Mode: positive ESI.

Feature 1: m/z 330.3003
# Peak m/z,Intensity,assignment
57.0701,154,C4H9+
71.0855,142,C5H11+
74.0600,999,C3H8NO+
81.0698,77,C6H9+
83.0854,70,C6H11+
85.1011,90,C6H13+
95.0854,125,C7H11+
109.1011,77,C8H13+
313.2731,146,C19H37O3+ loss of NH3
330.2992,85,precursor
Identity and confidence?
The ion is C19H40NO3+. It comes off at 6.3 min.

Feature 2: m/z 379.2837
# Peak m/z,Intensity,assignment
67.0543,561,C5H7+
69.0699,353,C5H9+
81.0698,839,C6H9+
95.0854,836,C7H11+
107.0854,235,C8H11+
109.1011,555,C8H13+
123.1167,298,C9H15+
263.2368,330,C18H31O+
320.2581,306,
379.2857,999,precursor
Identity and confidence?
The ion is C23H39O4+. It comes off at 6.5 min.

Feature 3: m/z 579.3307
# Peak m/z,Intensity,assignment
95.0854,110,C7H11+
99.0440,175,C5H7O2+
107.0855,107,C8H11+
121.0283,999,C7H5O2+
135.1167,88,C10H15+
177.0545,102,C10H9O3+
213.1273,152,C15H17O+
349.2521,263,C25H33O+
367.2626,402,C25H35O2+
385.2733,177,C25H37O3+
What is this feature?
Ion formula probably C35H47O7+. It comes off at 6.5 min.

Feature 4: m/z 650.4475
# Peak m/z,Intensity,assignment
100.1120,999,C6H14N+
128.1068,314,C7H14NO+
156.1018,807,C8H14NO2+
194.1174,958,C11H16NO2+
199.1440,304,C10H19N2O2+
283.1648,200,C14H23N2O4+
368.2537,347,C19H34N3O4+
495.3534,714,C26H47N4O5+
523.3484,852,C27H47N4O6+
650.4479,683,precursor
Which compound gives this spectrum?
Likely formula C34H59N5O7 ([M+H]+, ion C34H60N5O7+). It comes off at 6.5 min.

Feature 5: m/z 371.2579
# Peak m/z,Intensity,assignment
67.0543,325,C5H7+
81.0698,688,C6H9+
93.0698,356,C7H9+
95.0854,784,C7H11+
107.0854,372,C8H11+
109.1011,425,C8H13+
121.1010,361,
135.1166,299,C10H15+
353.2462,304,C24H33O2+ loss of H2O
371.2570,999,precursor
Which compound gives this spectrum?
The ion is C24H35O3+. It comes off at 6.5 min.

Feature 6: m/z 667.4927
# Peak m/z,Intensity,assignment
67.0543,137,C5H7+
81.0698,234,C6H9+
95.0854,204,C7H11+
109.1011,110,C8H13+
165.0545,137,C9H9O3+
235.1323,81,C14H19O3+
385.2733,340,C25H37O3+
387.2914,80,
413.2680,999,C26H37O4+
414.2715,157,
Best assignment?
Formula only (level 4): C42H66O6, [M+H]+. It comes off at 6.5 min.

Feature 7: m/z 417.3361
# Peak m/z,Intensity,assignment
81.0698,814,C6H9+
95.0854,300,C7H11+
97.0647,999,C6H9O+
99.0803,328,C6H11O+
109.0647,834,C7H9O+
109.1011,214,C8H13+
155.0102,411,
271.2054,353,C19H27O+
299.2365,251,
417.3367,945,precursor
Identity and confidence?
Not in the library, but it fragments like testosterone 4-methylvalerate (CC(C)CCC(=O)OC1CCC2C3CCC4=CC(=O)CCC4(C)C3CCC12C) offset by +30.0470 = +C2H6. Likely C27H44O3, observed as [M+H]+. The formula is firmer than the structure. It comes off at 6.6 min.

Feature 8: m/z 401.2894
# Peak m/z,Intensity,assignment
57.0701,660,C4H9+
71.0855,585,C5H11+
81.0698,445,C6H9+
83.0855,345,C6H11+
85.1011,408,C6H13+
95.0854,716,C7H11+
97.0283,961,C5H5O2+
109.1011,418,C8H13+
127.0389,427,C6H7O3+
239.2367,999,C16H31O+
Annotation?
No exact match. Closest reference: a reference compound, CCCCCCCCCCCCCCCC(=O)OCC(O)c1oc(O)c(O)c1O ([M+H]+ 415.2690), shifted by -13.9793 (+H2 -O). Likely C22H40O6, observed as [M+H]+. The link is tentative. It comes off at 6.6 min.

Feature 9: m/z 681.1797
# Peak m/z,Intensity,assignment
109.0283,328,C6H5O2+
155.0336,448,C7H7O4+
169.0493,688,C8H9O4+
179.0336,538,C9H7O4+
193.0493,999,C10H9O4+
211.0598,357,C10H11O5+
391.0805,270,C22H15O7+
561.1378,538,C30H25O11+
589.1331,497,C31H25O12+ loss of C3H8O3
621.1584,661,C32H29O13+ loss of C2H4O2
Best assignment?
Likely formula C34H32O15 ([M+H]+, ion C34H33O15+). It comes off at 6.7 min.
Structure candidates for C34H32O15 [M+H]+, most likely first: COC(=O)C12Oc3c(c(O)cc(C)c3-c3ccc4c(c3O)C(=O)C3C(=O)CC(C)C(O)C3(C(=O)OC)O4)C(=O)C1C(=O)CCC2OC(C)=O (0.20) | COC(=O)C12Oc3cc(C)c(-c4ccc(O)c5c4OC4(C(=O)OC)C(C(=O)CC(C)C4OC(C)=O)C5=O)c(O)c3C(=O)C1C(=O)CCC2O (0.11) | not listed (0.69)

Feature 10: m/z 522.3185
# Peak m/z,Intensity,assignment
86.0599,78,C4H8NO+
86.0963,109,C5H12N+
95.0854,80,C7H11+
104.1068,424,C5H14NO+
184.0731,999,C5H15NO4P+
308.2941,967,C20H38NO+
309.2976,94,
381.2991,618,C23H41O4+
382.3028,71,
435.3071,90,
Annotation?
The ion is C25H49NO8P+. It comes off at 6.9 min.

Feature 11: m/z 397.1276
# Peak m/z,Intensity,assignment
134.0447,106,
313.0703,490,C17H13O6+ loss of C5H8O
314.0739,60,
324.0623,74,
327.0858,163,C18H15O6+ loss of C4H6O
339.0858,935,C19H15O6+ loss of C3H6O
340.0891,121,
355.1169,48,C20H19O6+ loss of C2H2O
379.1172,107,C22H19O6+ loss of H2O
397.1275,999,precursor
What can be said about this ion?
Likely formula C22H20O7 ([M+H]+, ion C22H21O7+). It comes off at 7.0 min.

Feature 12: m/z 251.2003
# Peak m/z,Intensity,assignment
69.0699,141,C5H9+
81.0698,260,C6H9+
95.0854,413,C7H11+
109.1011,271,C8H13+
121.1011,144,
135.1168,196,C10H15+
169.1585,281,
191.1792,999,C14H23+ loss of C2H4O2
233.1897,274,C16H25O+ loss of H2O
251.2003,422,precursor
Which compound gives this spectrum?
Sclareolide, C16H26O2, [M+H]+, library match (level 2). SMILES CC1(C)CCCC2(C)C1CCC1(C)OC(=O)CC12. It comes off at 7.0 min.

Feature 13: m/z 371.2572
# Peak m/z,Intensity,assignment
67.0543,572,C5H7+
81.0698,872,C6H9+
93.0698,389,C7H9+
95.0854,946,C7H11+
109.1011,518,C8H13+
121.1011,445,
135.1167,400,C10H15+
139.0388,999,C7H7O3+
165.0545,682,C9H9O3+
371.2580,801,precursor
What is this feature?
The ion is C24H35O3+. It comes off at 7.0 min.

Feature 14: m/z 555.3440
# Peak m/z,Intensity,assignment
59.0493,9,C3H7O+
213.0668,16,
301.1188,91,
343.1292,135,C13H24N2NaO5S+
344.1317,10,
425.2802,56,C21H42N2NaO3S+
453.2749,10,C22H42N2NaO4S+
481.2697,16,C23H42N2NaO5S+ loss of C4H10O
537.3326,23,C27H50N2NaO5S+ loss of H2O
555.3428,999,precursor
Identity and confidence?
Likely formula C27H52N2O6S ([M+Na]+, ion C27H52N2NaO6S+). It comes off at 7.1 min.
Structure candidates for C27H52N2O6S [M+Na]+, most likely first: CCCCCCCCCCCCCC(O)CC(=O)SCCNC(=O)CCNC(=O)C(O)C(C)(C)CO (in silico) (0.09) | CC(C)CCCCCCCCCCC(O)CC(=O)SCCNC(=O)CCNC(=O)C(O)C(C)(C)CO (in silico) (0.03) | not listed (0.88)

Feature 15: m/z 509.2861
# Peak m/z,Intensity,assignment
69.0699,16,
81.0698,18,
95.0854,19,
156.1380,26,
449.2652,999,C27H38NaO4+ loss of C2H4O2
450.2686,181,
467.3101,37,
468.3154,16,
490.2914,44,
509.2848,105,precursor
Annotation?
Likely formula C29H42O6 ([M+Na]+, ion C29H42NaO6+). It comes off at 7.3 min.

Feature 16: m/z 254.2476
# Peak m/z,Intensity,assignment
57.0701,315,C4H9+
69.0699,354,C5H9+
71.0856,277,C5H11+
81.0699,315,C6H9+
83.0855,453,C6H11+
95.0855,328,C7H11+
97.1011,340,C7H13+
219.2106,279,C16H27+ loss of H2O + NH3
237.2212,234,C16H29O+ loss of NH3
254.2476,999,precursor
What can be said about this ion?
The ion is C16H32NO+. It comes off at 7.4 min.

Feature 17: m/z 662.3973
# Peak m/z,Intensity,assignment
86.0964,14,C5H12N+
184.0732,68,
196.1331,15,C11H18NO2+
218.1149,34,C11H17NNaO2+
336.1777,148,C16H27NNaO5+
350.1938,16,
354.1881,16,
449.2622,21,C22H38N2NaO6+
549.3145,59,
662.3975,999,precursor
Best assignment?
Level 3: C33H57N3O9 | [M+Na]+ | Enniatin B or isomer | CC(C)C1OC(=O)C(C(C)C)N(C)C(=O)C(C(C)C)OC(=O)C(C(C)C)N(C)C(=O)C(C(C)C)OC(=O)C(C(C)C)N(C)C1=O. It comes off at 7.4 min.

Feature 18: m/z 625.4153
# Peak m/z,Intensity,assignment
58.0654,480,C3H8N+
100.1120,255,C6H14N+
114.0549,263,C5H8NO2+
182.1175,158,C10H16NO2+
289.1755,545,C13H25N2O5+
337.2480,999,C19H33N2O3+
385.2690,342,C20H37N2O5+
470.3218,510,C24H44N3O6+
498.3168,276,C25H44N3O7+
625.4165,148,precursor
Which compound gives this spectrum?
Likely formula C32H56N4O8 ([M+H]+, ion C32H57N4O8+). It comes off at 7.4 min.

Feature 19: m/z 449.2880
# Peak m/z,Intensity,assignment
117.0333,14,
145.0282,205,C9H5O2+
149.0594,10,
177.0544,999,C10H9O3+
178.0577,57,
186.0549,26,
214.1070,12,
409.2685,21,
Which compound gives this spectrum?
Likely formula C26H40O6 ([M+H]+, ion C26H41O6+). It comes off at 7.6 min.
Structure candidates for C26H40O6 [M+H]+, most likely first: 16-feruloyloxypalmitic acid, COc1cc(C=CC(=O)OCCCCCCCCCCCCCCCC(=O)O)ccc1O (0.48) | COC(=O)CCCCCCCCCCCCCCOC(=O)C=Cc1ccc(O)c(OC)c1 (in silico) (0.03) | not listed (0.49)

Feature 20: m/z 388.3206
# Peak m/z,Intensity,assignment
81.0698,238,C6H9+
95.0854,252,C7H11+
107.0854,208,C8H11+
109.1011,217,C8H13+
121.1011,999,
133.1010,311,C10H13+
135.1167,206,C10H15+
161.1323,186,C12H17+
335.2727,310,C25H35+ loss of 2 H2O + NH3
353.2832,505,C25H37O+ loss of H2O + NH3
What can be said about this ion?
Likely formula C25H38O2 ([M+NH4]+, ion C25H42NO2+). It comes off at 7.7 min.

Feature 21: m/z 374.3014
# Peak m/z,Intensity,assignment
69.0699,128,C5H9+
81.0698,61,C6H9+
83.0854,45,C6H11+
95.0854,68,C7H11+
109.1011,52,C8H13+
169.0493,87,
249.1633,92,
250.1712,50,
251.1788,42,
374.3022,999,precursor
Best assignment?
The ion is C22H41NNaO2+. This ion alone may not settle the call. It comes off at 7.7 min.

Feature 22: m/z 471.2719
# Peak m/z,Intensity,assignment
67.0543,31,
81.0698,68,C6H9+
95.0854,60,C7H11+
109.1011,39,
123.1167,40,
153.0545,119,C8H9O3+
175.0364,73,C8H8NaO3+
411.2498,999,C24H36NaO4+ loss of C2H4O2
412.2529,163,
429.2991,54,
Which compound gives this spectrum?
Likely formula C26H40O6 ([M+Na]+, ion C26H40NaO6+). It comes off at 7.7 min.

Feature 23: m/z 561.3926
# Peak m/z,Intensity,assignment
78.0372,124,C2H8NS+
102.0372,181,C4H8NS+
131.0636,170,C5H11N2S+
132.0478,136,C5H10NOS+
149.0742,999,C5H13N2OS+
336.2891,171,C21H38NO2+
354.2996,150,C21H40NO3+
431.3294,841,C23H47N2O3S+
432.3321,122,
543.3822,316,C29H55N2O5S+ loss of H2O
What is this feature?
Likely formula C29H56N2O6S ([M+H]+, ion C29H57N2O6S+). This ion alone may not settle the call. It comes off at 7.8 min.

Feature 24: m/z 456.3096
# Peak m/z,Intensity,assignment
69.0699,448,C5H9+
81.0698,350,C6H9+
83.0854,233,C6H11+
87.0440,999,C4H7O2+
95.0854,485,C7H11+
109.1011,424,C8H13+
120.0807,744,C8H10N+
121.1011,252,
123.1167,351,C9H15+
179.1792,240,C13H23+
Annotation?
Ion formula probably C28H42NO4+. It comes off at 7.8 min.

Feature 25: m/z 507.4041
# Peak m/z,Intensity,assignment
57.0701,490,C4H9+
67.0543,596,C5H7+
71.0855,430,C5H11+
81.0698,811,C6H9+
83.0854,341,C6H11+
93.0698,469,C7H9+
95.0854,555,C7H11+
107.0854,307,C8H11+
149.1323,390,C11H17+
507.4023,999,precursor
What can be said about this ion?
Ion formula probably C31H55O5+. It comes off at 7.8 min.

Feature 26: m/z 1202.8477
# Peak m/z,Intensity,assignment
100.1119,902,C6H14N+
156.1017,566,C8H14NO2+
156.1380,591,C9H18NO+
166.1223,425,C10H16NO+
171.1488,436,C9H19N2O+
199.1438,999,C10H19N2O2+
224.1640,968,C13H22NO2+
298.2118,515,C15H28N3O3+
425.3112,490,
1202.8489,607,precursor
Annotation?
Likely formula C62H111N11O12 ([M+H]+, ion C62H112N11O12+). Likely class: Peptidomimetics. It comes off at 7.8 min.

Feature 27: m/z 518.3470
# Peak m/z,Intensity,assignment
59.0606,70,
62.0602,586,C2H8NO+
67.0543,34,
81.0699,43,C6H9+
95.0855,53,C7H11+
121.0283,999,C7H5O2+
177.0544,40,C10H9O3+
238.1070,45,C12H16NO4+
306.2787,322,C20H36NO+
324.2892,150,C20H38NO2+
What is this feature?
Ion formula probably C30H48NO6+. It comes off at 7.9 min.

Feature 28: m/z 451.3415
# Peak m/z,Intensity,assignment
67.0543,712,C5H7+
69.0699,240,C5H9+
81.0698,999,C6H9+
95.0854,931,C7H11+
109.1011,827,C8H13+
123.1167,473,C9H15+
137.1324,230,C10H17+
173.1175,365,C9H17O3+
279.2315,432,C18H31O2+
411.2880,666,
Which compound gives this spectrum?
The ion is C27H47O5+. It comes off at 8.0 min.

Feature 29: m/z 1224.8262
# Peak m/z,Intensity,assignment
575.3878,19,
646.4241,21,
832.5612,23,
1084.7438,89,C54H99N11NaO10+
1085.7471,25,
1112.7395,171,
1113.7413,49,
1196.8346,32,C61H111N11NaO11+ loss of CO
1206.8198,49,C62H109N11NaO11+ loss of H2O
1224.8293,999,precursor
Best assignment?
Likely formula C62H111N11O12 ([M+Na]+, ion C62H111N11NaO12+). It comes off at 8.0 min.
Structure candidates for C62H111N11O12 [M+Na]+, most likely first: CC=CCC(C)C(O)C1C(=O)NC(CC)C(=O)N(C)CC(=O)N(C)C(CC(C)C)C(=O)NC(C(C)C)C(=O)N(C)C(CC(C)C)C(=O)NC(C)C(=O)N(C)CC(=O)N(C)C(CC(C)C)C(=O)N(C)C(CC(C)C)C(=O)N(C)C(C(C)C)C(=O)N1C (0.08) | CC=CCC(C)C(O)C1C(=O)NC(CC)C(=O)N(C)CC(=O)N(C)C(C)C(=O)NC(C(C)C)C(=O)N(C)C(CC(C)C)C(=O)NC(CC(C)C)C(=O)NC(C)C(=O)N(C)C(CC(C)C)C(=O)N(C)C(CC(C)C)C(=O)N(C)C(C(C)C)C(=O)N1C (0.05) | CC=CCC(C)C(O)C1C(=O)NC(CC)C(=O)N(C)CC(=O)N(C)C(C(C)CC)C(=O)NC(C(C)C)C(=O)N(C)C(CC(C)C)C(=O)NC(C)C(=O)NC(C)C(=O)N(C)C(CC(C)C)C(=O)N(C)C(CC(C)C)C(=O)N(C)C(C(C)C)C(=O)N1C (0.05) | CC=CCC(C)C(O)C1C(=O)NC(CC)C(=O)N(C)CC(=O)N(CC)C(C(C)C)C(=O)NC(C(C)C)C(=O)N(C)C(CC(C)C)C(=O)NC(C)C(=O)NC(C)C(=O)N(C)C(CC(C)C)C(=O)N(C)C(CC(C)C)C(=O)N(C)C(C(C)C)C(=O)N1C (0.05) | not listed (0.77)

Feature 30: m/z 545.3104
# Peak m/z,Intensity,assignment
83.0490,214,C5H7O+
101.0597,97,C5H9O2+
107.0490,322,C7H7O+
149.0596,209,C9H9O2+
163.1115,593,C11H15O+
267.1224,999,C14H19O5+
323.1847,692,C18H27O5+
415.1745,270,C23H27O7+
471.2368,151,C27H35O7+ loss of C4H10O
527.2996,136,C31H43O7+ loss of H2O
Annotation?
The ion is C31H45O8+. Likely class: Benzene and substituted derivatives. It comes off at 8.1 min.

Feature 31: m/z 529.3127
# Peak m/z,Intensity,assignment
97.0646,12,
121.0282,11,
151.0387,29,C8H7O3+
217.0469,118,C10H10NaO4+
221.0782,36,C10H14NaO4+
249.0731,576,C11H14NaO5+
250.0761,37,
303.2287,25,C18H32NaO2+
497.2874,48,C28H42NaO6+ loss of CH4O
529.3129,999,precursor
Identity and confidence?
Likely formula C29H46O7 ([M+Na]+, ion C29H46NaO7+). It comes off at 8.2 min.

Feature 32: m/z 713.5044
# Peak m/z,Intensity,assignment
100.1120,534,C6H14N+
200.1644,185,C11H22NO2+
210.1486,999,C12H20NO2+
214.1798,76,C12H24NO2+
224.1643,479,C13H22NO2+
228.1592,465,C12H22NO3+
242.1748,226,C13H24NO3+
342.2267,124,C18H32NO5+
569.3787,90,C30H53N2O8+
696.4769,162,C37H66N3O9+ loss of NH3
What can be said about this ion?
Likely formula C37H65N3O9 ([M+NH4]+, ion C37H69N4O9+). Likely class: Peptidomimetics. It comes off at 8.4 min.
Structure candidates for C37H65N3O9 [M+NH4]+, most likely first: CCC(C)C1C(=O)OC(C(C)C)C(=O)N(C)C(C(C)CC)C(=O)OC(C(C)C)C(=O)N(C)C(C(C)CC)C(=O)OC(CC(C)C)C(=O)N1C (in silico) (0.06) | CCC(C)C1OC(=O)C(C(C)C)N(C)C(=O)C(C(C)CC)OC(=O)C(C(C)C)N(C)C(=O)C(C(C)CC)OC(=O)C(CC(C)C)N(C)C1=O (0.05) | CCC(C)C1OC(=O)C(C(C)CC)N(C)C(=O)C(C(C)C)OC(=O)C(C(C)CC)N(C)C(=O)C(C(C)C)OC(=O)C(C(C)CC)N(C)C1=O (in silico) (0.03) | not listed (0.86)

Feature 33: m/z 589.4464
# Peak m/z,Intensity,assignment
67.0543,445,C5H7+
81.0698,542,C6H9+
95.0854,472,C7H11+
107.0854,263,C8H11+
109.1011,329,C8H13+
125.0960,333,C8H13O+
149.0959,195,C10H13O+
189.1119,243,C9H17O4+
275.2001,999,C18H27O2+
293.2107,563,C18H29O3+
Which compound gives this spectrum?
The ion is C36H61O6+. It comes off at 8.4 min.

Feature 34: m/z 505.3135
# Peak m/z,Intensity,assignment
217.0469,107,C10H10NaO4+
221.0781,38,C10H14NaO4+
249.0730,586,C11H14NaO5+
250.0763,40,
355.2236,59,C21H32NaO3+
463.2771,311,
464.2814,256,
465.2901,48,
473.2866,66,C26H42NaO6+ loss of CH4O
505.3127,999,precursor
What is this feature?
Likely formula C27H46O7 ([M+Na]+, ion C27H46NaO7+). It comes off at 8.4 min.

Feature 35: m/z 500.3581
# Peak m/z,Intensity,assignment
99.0440,130,C5H7O2+
121.0283,403,C7H5O2+
123.0439,89,C7H7O2+
125.0596,71,C7H9O2+
139.0388,171,C7H7O3+
151.0388,82,C8H7O3+
153.0544,999,C8H9O3+
177.0544,221,C10H9O3+
195.0652,103,C10H11O4+
195.0990,152,
Which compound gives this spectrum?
Likely formula C27H46O7 ([M+NH4]+, ion C27H50NO7+). It comes off at 8.4 min.

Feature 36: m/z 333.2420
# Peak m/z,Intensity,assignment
57.0701,226,C4H9+
69.0699,999,C5H9+
83.0854,360,C6H11+
93.0698,286,C7H9+
95.0854,335,C7H11+
107.0854,305,C8H11+
125.1324,235,
149.1323,980,C11H17+
191.1064,373,C12H15O2+
315.2312,804,C21H31O2+ loss of H2O
Annotation?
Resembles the [M+H-H2O]+ spectrum of FA 20:3 (m/z 289.2526); the precursor differs by +CO2. Ion formula C21H33O3+. The formula is firmer than the structure. It comes off at 8.5 min.

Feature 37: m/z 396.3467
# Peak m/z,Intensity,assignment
69.0699,365,C5H9+
86.0963,999,C5H12N+
132.1018,747,C6H14NO2+
147.1166,260,C11H15+
159.1166,177,C12H15+
161.1323,218,C12H17+
215.1792,279,C16H23+
253.1948,834,
283.2415,191,C21H31+
379.2986,209,
What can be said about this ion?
Likely formula C24H45NO3 ([M+H]+, ion C24H46NO3+). It comes off at 8.5 min.

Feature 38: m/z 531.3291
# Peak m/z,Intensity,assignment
67.0543,169,C5H7+
81.0698,217,C6H9+
93.0698,102,C7H9+
95.0855,131,C7H11+
107.0854,68,C8H11+
121.1010,60,
149.1323,78,C11H17+
217.0469,109,C10H10NaO4+
249.0731,549,C11H14NaO5+
531.3292,999,precursor
Annotation?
Likely formula C29H48O7 ([M+Na]+, ion C29H48NaO7+). It comes off at 8.6 min.

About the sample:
Species: Alternaria
MS platform: Q Exactive
Material: fungal culture extract
Extract: ethyl acetate
Method: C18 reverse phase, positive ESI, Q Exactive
Time: 3 weeks
Project: Chemical and Genetic Fungal Diversity
